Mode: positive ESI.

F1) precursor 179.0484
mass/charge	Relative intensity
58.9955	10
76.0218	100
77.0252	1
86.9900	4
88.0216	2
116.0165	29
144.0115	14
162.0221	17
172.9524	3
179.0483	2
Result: Putatively Cys-gly (C5H10N2O3S, [M+H]+): NC(CS)C(O)=NCC(=O)O. Compound class: Carboxylic acids and derivatives. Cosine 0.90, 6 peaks. Elutes at 0.3 min.
Peaks: 179.0483: C5H11N2O3S+ precursor; 162.0221: C5H8NO3S+; 144.0115: C5H6NO2S+; 116.0165: C4H6NOS+; 86.9900: C3H3OS+; 76.0218: C2H6NS+; 58.9955: C2H3S+

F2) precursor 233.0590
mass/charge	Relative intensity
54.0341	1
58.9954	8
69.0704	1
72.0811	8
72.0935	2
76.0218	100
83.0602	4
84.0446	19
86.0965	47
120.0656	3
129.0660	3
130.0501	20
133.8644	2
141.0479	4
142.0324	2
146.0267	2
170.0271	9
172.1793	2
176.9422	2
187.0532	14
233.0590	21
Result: The ion is C8H13N2O4S+. Class: Carboxylic acids and derivatives. Estimated probability 0.99. Elutes at 0.3 min.
Chance of each structure for C8H14N2O5S [M+H-H2O]+: Cys-Glu, NC(CS)C(=O)NC(CCC(=O)O)C(=O)O (5%); gamma-Glutamylcysteine, NC(CCC(=O)NC(CS)C(=O)O)C(=O)O (4%); NC(CCC(=O)OC(=O)C(N)CS)C(=O)O (4%); none of these (87%)
Peaks: 233.0590: C8H13N2O4S+ precursor; 187.0532: C7H11N2O2S+; 170.0271: C7H8NO2S+; 130.0501: C5H8NO3+; 86.0965: C5H12N+; 84.0446: C4H6NO+; 83.0602: C4H7N2+; 76.0218: C2H6NS+; 72.0811: C4H10N+; 58.9954: C2H3S+

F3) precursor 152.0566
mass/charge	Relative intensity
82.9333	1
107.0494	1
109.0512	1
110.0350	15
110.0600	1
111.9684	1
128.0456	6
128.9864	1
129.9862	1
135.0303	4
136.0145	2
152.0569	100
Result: The ion is C5H6N5O+. Class: Imidazopyrimidines. Estimated probability 1.00. Elutes at 0.4 min.
Peaks: 152.0569: C5H6N5O+ precursor; 135.0303: C5H3N4O+; 110.0350: C4H4N3O+; 109.0512: C4H5N4+

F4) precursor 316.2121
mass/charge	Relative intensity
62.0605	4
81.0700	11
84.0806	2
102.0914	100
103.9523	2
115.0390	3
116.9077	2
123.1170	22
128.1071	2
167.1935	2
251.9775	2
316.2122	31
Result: Ion C16H30NO5+, likely [M+H]+ of C16H29NO5; structure open. Class: Fatty Acyls. Estimated probability 0.90. Elutes at 1.8 min.
Chance of each structure for C16H29NO5 [M+H]+: COC(=O)CCC(=O)OCCN1C(C)(C)CC(O)CC1(C)C (11%); CC1(C)CC(OC(=O)CCCC(=O)O)CC(C)(C)N1CCO (in silico) (3%); COC(=O)CCC(=O)OC1CC(C)(C)N(CCO)C(C)(C)C1 (in silico) (3%); none of these (83%)
Peaks: 316.2122: C16H30NO5+ precursor; 123.1170: C9H15+; 102.0914: C5H12NO+; 81.0700: C6H9+; 62.0605: C2H8NO+

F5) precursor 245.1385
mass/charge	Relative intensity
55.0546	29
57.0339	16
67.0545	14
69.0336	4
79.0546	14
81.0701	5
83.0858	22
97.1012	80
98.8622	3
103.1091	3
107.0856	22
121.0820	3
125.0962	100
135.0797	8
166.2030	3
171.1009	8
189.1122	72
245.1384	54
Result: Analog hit: Diethyl 2-methyl-3-oxosuccinate | CCOC(=O)C(=O)C(C)C(=O)OCC | [M+H]+ | delta +42.0470 | +C3H6. That gives C12H20O5 ([M+H]+). The formula is firmer than the structure. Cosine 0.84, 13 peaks. Elutes at 3.0 min.
Peaks: 245.1384: C12H21O5+ precursor; 189.1122: C9H17O4+; 171.1009: C9H15O3+; 135.0797: C9H11O+; 125.0962: C8H13O+; 107.0856: C8H11+; 97.1012: C7H13+; 83.0858: C6H11+; 81.0701: C6H9+; 79.0546: C6H7+; 69.0336: C4H5O+; 67.0545: C5H7+; 57.0339: C3H5O+; 55.0546: C4H7+

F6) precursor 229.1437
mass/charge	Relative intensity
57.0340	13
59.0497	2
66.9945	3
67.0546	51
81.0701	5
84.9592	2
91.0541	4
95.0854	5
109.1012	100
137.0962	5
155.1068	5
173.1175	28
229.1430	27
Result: Ion C12H21O4+, likely [M+H]+ of C12H20O4; structure open. Estimated probability 0.98. Elutes at 3.0 min.
Peaks: 229.1430: C12H21O4+ precursor; 173.1175: C9H17O3+; 155.1068: C9H15O2+; 137.0962: C9H13O+; 109.1012: C8H13+; 95.0854: C7H11+; 81.0701: C6H9+; 67.0546: C5H7+; 57.0340: C3H5O+

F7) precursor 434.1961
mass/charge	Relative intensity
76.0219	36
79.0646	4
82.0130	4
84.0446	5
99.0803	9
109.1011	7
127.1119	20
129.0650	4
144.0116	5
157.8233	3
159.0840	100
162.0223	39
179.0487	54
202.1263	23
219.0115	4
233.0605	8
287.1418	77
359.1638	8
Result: Ion C18H32N3O7S+, likely [M+H]+ of C18H31N3O7S; structure open. Class: Carboxylic acids and derivatives. Estimated probability 0.99. Elutes at 3.2 min.
Chance of each structure for C18H31N3O7S [M+H]+: CCCCCC(=O)CCSCC(NC(=O)CCC(N)C(=O)O)C(=O)NCC(=O)O (in silico) (21%); none of these (79%)
Peaks: 359.1638: C16H27N2O5S+; 287.1418: C13H23N2O3S+; 233.0605: C16H9O2+; 202.1263: C10H20NOS+; 162.0223: C5H8NO3S+; 159.0840: C8H15OS+; 144.0116: C5H6NO2S+; 129.0650: C5H9N2O2+; 127.1119: C8H15O+; 109.1011: C8H13+; 99.0803: C6H11O+; 84.0446: C4H6NO+; 76.0219: C2H6NS+

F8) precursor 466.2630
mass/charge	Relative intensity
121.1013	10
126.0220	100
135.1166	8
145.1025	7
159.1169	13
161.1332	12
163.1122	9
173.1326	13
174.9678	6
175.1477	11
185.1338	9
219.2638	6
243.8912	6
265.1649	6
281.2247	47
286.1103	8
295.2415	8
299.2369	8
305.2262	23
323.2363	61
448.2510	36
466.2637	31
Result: The ion is C25H40NO5S+. Class: Steroids and steroid derivatives. Estimated probability 0.99. Elutes at 3.4 min.
Peaks: 466.2637: C25H40NO5S+ precursor; 448.2510: C25H38NO4S+; 323.2363: C23H31O+; 305.2262: C23H29+; 299.2369: C21H31O+; 295.2415: C22H31+; 286.1103: C13H20NO4S+; 175.1477: C13H19+; 173.1326: C13H17+; 163.1122: C11H15O+; 161.1332: C12H17+; 159.1169: C12H15+; 135.1166: C10H15+; 126.0220: C2H8NO3S+; 121.1013: C9H13+

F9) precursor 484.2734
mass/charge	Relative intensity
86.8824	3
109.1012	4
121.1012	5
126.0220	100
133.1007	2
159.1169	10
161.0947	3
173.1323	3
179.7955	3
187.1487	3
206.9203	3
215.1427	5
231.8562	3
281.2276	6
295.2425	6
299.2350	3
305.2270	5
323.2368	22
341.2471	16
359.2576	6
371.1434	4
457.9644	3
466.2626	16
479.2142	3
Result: Tentative composition C25H42NO6S+. Class: Steroids and steroid derivatives. Estimated probability 0.89. Elutes at 3.4 min.
Peaks: 466.2626: C25H40NO5S+; 359.2576: C23H35O3+; 341.2471: C23H33O2+; 323.2368: C23H31O+; 305.2270: C23H29+; 295.2425: C22H31+; 281.2276: C21H29+; 215.1427: C15H19O+; 159.1169: C12H15+; 126.0220: C2H8NO3S+; 121.1012: C9H13+

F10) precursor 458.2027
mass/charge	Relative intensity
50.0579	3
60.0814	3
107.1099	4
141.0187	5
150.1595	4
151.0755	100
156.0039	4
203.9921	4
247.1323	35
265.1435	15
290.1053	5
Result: Ion C21H32NO10+, likely [M+NH4]+ of C21H28O10; structure open. Class: Organooxygen compounds. Estimated probability 0.97. Elutes at 3.4 min.
Chance of each structure for C21H28O10 [M+NH4]+: gamma-CEHC glucuronide, Cc1c(OC2OC(C(=O)O)C(O)C(O)C2O)cc2c(c1C)OC(C)(CCC(=O)O)CC2 (22%); none of these (78%)
Peaks: 265.1435: C15H21O4+; 247.1323: C15H19O3+; 151.0755: C9H11O2+; 141.0187: C6H5O4+

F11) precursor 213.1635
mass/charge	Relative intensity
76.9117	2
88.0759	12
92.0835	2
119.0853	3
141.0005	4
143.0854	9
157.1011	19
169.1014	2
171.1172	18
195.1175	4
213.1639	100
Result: The ion is C16H21+. Estimated probability 1.00. Elutes at 3.7 min.
Chance of each structure for C16H22O [M+H-H2O]+: 1,4a-dimethyl-2,3,4,9,10,10a-hexahydrophenanthren-1-ol, CC1(O)CCCC2(C)c3ccccc3CCC12 (6%); 1,1,4a-trimethyl-3,4,9,9a-tetrahydro-2H-fluoren-9-ol, CC1(C)CCCC2(C)c3ccccc3C(O)C12 (6%); 2,4a-dimethyl-1,3,4,9,10,10a-hexahydrophenanthren-2-ol, CC1(O)CCC2(C)c3ccccc3CCC2C1 (5%); none of these (83%)
Peaks: 213.1639: C16H21+ precursor; 171.1172: C13H15+; 169.1014: C13H13+; 157.1011: C12H13+; 143.0854: C11H11+; 119.0853: C9H11+

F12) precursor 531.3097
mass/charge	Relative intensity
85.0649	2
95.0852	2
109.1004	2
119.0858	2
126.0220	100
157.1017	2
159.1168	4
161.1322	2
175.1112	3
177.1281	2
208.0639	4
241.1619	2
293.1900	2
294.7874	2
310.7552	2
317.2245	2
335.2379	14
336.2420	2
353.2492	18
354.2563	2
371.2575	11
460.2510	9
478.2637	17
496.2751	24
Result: Ion C26H47N2O7S+, likely [M+NH4]+ of C26H43NO7S; structure open. Class: Steroids and steroid derivatives. Estimated probability 0.97. Elutes at 3.9 min.
Chance of each structure for C26H43NO7S [M+NH4]+: CC(CCC(=O)NCCS(=O)(=O)O)C1CCC2C3C(=O)C(O)C4CC(O)CCC4(C)C3CCC12C (in silico) (14%); 7-oxo-taurodeoxycholate, CC(CCC(=O)NCCS(=O)(=O)O)C1CCC2C3C(=O)CC4CC(O)CCC4(C)C3CC(O)C12C (14%); none of these (72%)
Peaks: 478.2637: C26H40NO5S+; 460.2510: C26H38NO4S+; 371.2575: C24H35O3+; 335.2379: C24H31O+; 208.0639: C7H14NO4S+; 159.1168: C12H15+; 126.0220: C2H8NO3S+

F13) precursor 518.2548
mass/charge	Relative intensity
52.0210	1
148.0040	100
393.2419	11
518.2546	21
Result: The ion is C26H41NNaO6S+. Class: Steroids and steroid derivatives. Estimated probability 0.95. Elutes at 4.0 min.

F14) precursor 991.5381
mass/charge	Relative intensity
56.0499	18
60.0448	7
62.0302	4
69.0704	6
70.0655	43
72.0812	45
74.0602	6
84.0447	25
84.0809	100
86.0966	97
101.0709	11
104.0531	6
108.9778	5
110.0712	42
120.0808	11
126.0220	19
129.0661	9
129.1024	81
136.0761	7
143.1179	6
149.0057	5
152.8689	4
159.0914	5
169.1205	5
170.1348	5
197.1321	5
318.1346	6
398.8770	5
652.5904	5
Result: The ion is C52H83N2O12S2+. Class: Steroids and steroid derivatives. This ion alone may not settle the call. Estimated probability 0.90. Elutes at 4.0 min.
Peaks: 197.1321: C15H17+; 159.0914: C10H11N2+; 149.0057: C8H5OS+; 143.1179: C7H15N2O+; 136.0761: C8H10NO+; 129.1024: C6H13N2O+; 129.0661: C5H9N2O2+; 126.0220: C2H8NO3S+; 120.0808: C8H10N+; 104.0531: C4H10NS+; 101.0709: C4H9N2O+; 86.0966: C5H12N+; 84.0809: C5H10N+; 84.0447: C4H6NO+; 74.0602: C3H8NO+; 72.0812: C4H10N+; 70.0655: C4H8N+; 69.0704: C5H9+; 60.0448: C2H6NO+; 56.0499: C3H6N+

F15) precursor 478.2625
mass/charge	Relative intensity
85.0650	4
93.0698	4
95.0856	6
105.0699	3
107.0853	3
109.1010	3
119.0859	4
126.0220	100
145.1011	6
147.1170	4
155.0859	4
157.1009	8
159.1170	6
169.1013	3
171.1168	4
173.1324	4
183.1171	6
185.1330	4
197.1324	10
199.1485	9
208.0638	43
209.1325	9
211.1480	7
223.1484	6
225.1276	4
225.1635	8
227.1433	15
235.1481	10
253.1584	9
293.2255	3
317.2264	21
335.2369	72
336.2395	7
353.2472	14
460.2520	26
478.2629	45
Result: The ion is C26H40NO5S+. Class: Steroids and steroid derivatives. Estimated probability 1.00. Elutes at 4.1 min.
Peaks: 478.2629: C26H40NO5S+ precursor; 460.2520: C26H38NO4S+; 353.2472: C24H33O2+; 335.2369: C24H31O+; 317.2264: C24H29+; 253.1584: C18H21O+; 235.1481: C18H19+; 227.1433: C16H19O+; 225.1635: C17H21+; 225.1276: C16H17O+; 223.1484: C17H19+; 211.1480: C16H19+; 209.1325: C16H17+; 208.0638: C7H14NO4S+; 199.1485: C15H19+; 197.1324: C15H17+; 185.1330: C14H17+; 183.1171: C14H15+; 159.1170: C12H15+; 157.1009: C12H13+; 145.1011: C11H13+; 126.0220: C2H8NO3S+; 119.0859: C9H11+; 95.0856: C7H11+; 85.0650: C5H9O+

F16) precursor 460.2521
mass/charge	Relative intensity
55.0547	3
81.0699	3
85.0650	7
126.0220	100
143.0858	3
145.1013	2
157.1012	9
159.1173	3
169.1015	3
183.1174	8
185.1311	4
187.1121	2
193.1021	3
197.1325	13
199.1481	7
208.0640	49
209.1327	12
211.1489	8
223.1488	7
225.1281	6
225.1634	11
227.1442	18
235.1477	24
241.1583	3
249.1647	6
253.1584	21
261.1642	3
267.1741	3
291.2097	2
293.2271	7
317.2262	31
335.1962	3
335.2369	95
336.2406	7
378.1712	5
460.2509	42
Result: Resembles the [M+H-2H2O]+ spectrum of a known compound (CC(CCC(=O)NCCS(=O)(=O)O)C1CCC2C3C(O)CC4CC(=O)CCC4(C)C3CC(O)C12C, m/z 478.2622); the precursor differs by -H2O. That gives C26H38NO4S+. The scaffold is a hypothesis. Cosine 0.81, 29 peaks. Possibly an in-source product of F15. Elutes at 4.1 min.
Peaks: 460.2509: C26H38NO4S+ precursor; 335.2369: C24H31O+; 317.2262: C24H29+; 293.2271: C22H29+; 267.1741: C19H23O+; 261.1642: C20H21+; 253.1584: C18H21O+; 249.1647: C19H21+; 241.1583: C17H21O+; 235.1477: C18H19+; 225.1634: C17H21+; 225.1281: C16H17O+; 223.1488: C17H19+; 211.1489: C16H19+; 209.1327: C16H17+; 208.0640: C7H14NO4S+; 199.1481: C15H19+; 197.1325: C15H17+; 183.1174: C14H15+; 169.1015: C13H13+; 159.1173: C12H15+; 157.1012: C12H13+; 145.1013: C11H13+; 143.0858: C11H11+; 126.0220: C2H8NO3S+

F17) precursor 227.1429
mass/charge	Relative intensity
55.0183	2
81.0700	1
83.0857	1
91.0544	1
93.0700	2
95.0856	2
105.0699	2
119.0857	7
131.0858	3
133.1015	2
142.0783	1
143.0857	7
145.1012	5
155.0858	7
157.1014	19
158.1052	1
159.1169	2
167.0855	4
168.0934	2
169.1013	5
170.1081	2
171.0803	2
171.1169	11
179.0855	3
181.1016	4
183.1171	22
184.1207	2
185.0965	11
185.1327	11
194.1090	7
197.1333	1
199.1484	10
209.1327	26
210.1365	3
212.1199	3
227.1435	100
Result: The ion is C16H19O+. Estimated probability 1.00. Elutes at 4.2 min.
Peaks: 227.1435: C16H19O+ precursor; 212.1199: C15H16O+•; 209.1327: C16H17+; 199.1484: C15H19+; 197.1333: C15H17+; 194.1090: C15H14+•; 185.1327: C14H17+; 185.0965: C13H13O+; 183.1171: C14H15+; 181.1016: C14H13+; 179.0855: C14H11+; 171.1169: C13H15+; 171.0803: C12H11O+; 169.1013: C13H13+; 167.0855: C13H11+; 159.1169: C12H15+; 157.1014: C12H13+; 155.0858: C12H11+; 145.1012: C11H13+; 143.0857: C11H11+; 133.1015: C10H13+; 131.0858: C10H11+; 119.0857: C9H11+; 105.0699: C8H9+; 95.0856: C7H11+; 93.0700: C7H9+; 91.0544: C7H7+; 83.0857: C6H11+; 81.0700: C6H9+; 55.0183: C3H3O+

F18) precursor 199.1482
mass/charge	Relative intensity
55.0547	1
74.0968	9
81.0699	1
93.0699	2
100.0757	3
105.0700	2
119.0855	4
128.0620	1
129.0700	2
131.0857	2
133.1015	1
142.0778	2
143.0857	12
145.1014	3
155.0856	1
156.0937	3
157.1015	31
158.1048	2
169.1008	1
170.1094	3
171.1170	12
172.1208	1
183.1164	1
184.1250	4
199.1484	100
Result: The ion is C15H19+. Estimated probability 1.00. Elutes at 4.2 min.
Peaks: 199.1484: C15H19+ precursor; 184.1250: C14H16+•; 171.1170: C13H15+; 157.1015: C12H13+; 145.1014: C11H13+; 143.0857: C11H11+; 131.0857: C10H11+; 129.0700: C10H9+; 119.0855: C9H11+; 105.0700: C8H9+; 93.0699: C7H9+; 55.0547: C4H7+

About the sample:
Source: Mus musculus
Acquired on: Q Exactive
Extract: methanol-water (1:1)
Method: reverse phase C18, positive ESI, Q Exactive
Material: gallbladder
Title: ABX 3D Mouse Plates 1-16
